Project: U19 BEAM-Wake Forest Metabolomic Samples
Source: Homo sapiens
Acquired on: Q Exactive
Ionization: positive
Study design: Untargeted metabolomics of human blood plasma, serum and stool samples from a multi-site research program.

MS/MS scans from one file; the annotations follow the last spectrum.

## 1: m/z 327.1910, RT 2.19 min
70.0654|19 (C4H8N+)
72.0810|21 (C4H10N+)
84.0809|7 (C5H10N+)
86.0965|28 (C5H12N+)
89.0597|100 (C4H9O2+)
90.0631|5
101.0598|6 (C5H9O2+)
116.0708|63 (C5H10NO2+)
120.0810|7 (C8H10N+)
133.0862|53 (C6H13O3+)
177.1124|9 (C8H17O4+)
180.1022|13 (C10H14NO2+)
182.1179|5 (C10H16NO2+)
184.0430|13
184.1334|4 (C10H18NO2+)
185.1652|32 (C10H21N2O+)
192.1023|9 (C11H14NO2+)
210.1128|53 (C11H16NO3+)
211.1164|6
213.1600|11 (C11H21N2O2+)
215.1392|5 (C10H19N2O3+)
327.1911|43 (C16H27N2O5+ (precursor))
## 2: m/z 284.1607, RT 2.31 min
55.0547|2 (C4H7+)
70.0654|3 (C4H8N+)
86.0965|2 (C5H12N+)
99.0441|3 (C5H7O2+)
101.0598|10 (C5H9O2+)
108.0808|3 (C7H10N+)
114.0663|3 (C4H8N3O+)
116.0708|2 (C5H10NO2+)
123.0805|2 (C8H11O+)
150.0915|2 (C9H12NO+)
168.1020|6 (C9H14NO2+)
183.1019|2 (C10H15O3+)
186.0917|2 (C12H12NO+ (CH10N2O3 lost))
192.1136|2 (C10H14N3O+ (C3H8O3 lost))
204.1133|5 (C11H14N3O+ (C2H8O3 lost))
209.1174|2 (C12H17O3+ (CH5N3O lost))
220.1443|3 (C12H18N3O+ (CH2O2 + H2O lost))
230.1288|4 (C13H16N3O+ (3 H2O lost))
248.1392|16 (C13H18N3O2+ (2 H2O lost))
265.1426|2 (C13H19N3O3+•)
266.1499|11 (C13H20N3O3+ (H2O lost))
284.1605|100 (C13H22N3O4+ (precursor))
## 3: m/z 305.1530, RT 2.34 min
55.0547|5 (C4H7+)
70.9952|4
84.0809|4 (C5H10N+)
98.0965|5 (C6H12N+)
100.0757|11 (C5H10NO+)
101.0598|44 (C5H9O2+)
112.0758|3
118.0864|18 (C5H12NO2+)
126.0916|15 (C7H12NO+)
144.0480|6 (C6H10NOS+)
144.1021|55 (C7H14NO2+)
145.1055|5
149.0962|6 (C10H13O+)
162.0584|5 (C6H12NO2S+)
170.0635|14 (C8H12NOS+)
180.1021|24 (C10H14NO2+)
188.0743|100 (C8H14NO2S+)
189.0780|9
207.1382|14 (C13H19O2+ (H6N2O2S lost))
225.1482|4
247.0602|4
305.1522|33 (C13H25N2O4S+ (precursor))

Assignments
1 (327.1910): Likely formula C16H26N2O5 ([M+H]+, ion C16H27N2O5+).
2 (284.1607): Best ion formula, uncertain: C13H22N3O4+.
3 (305.1530): Likely formula C13H24N2O4S ([M+H]+, ion C13H25N2O4S+). Class: Carboxylic acids and derivatives.
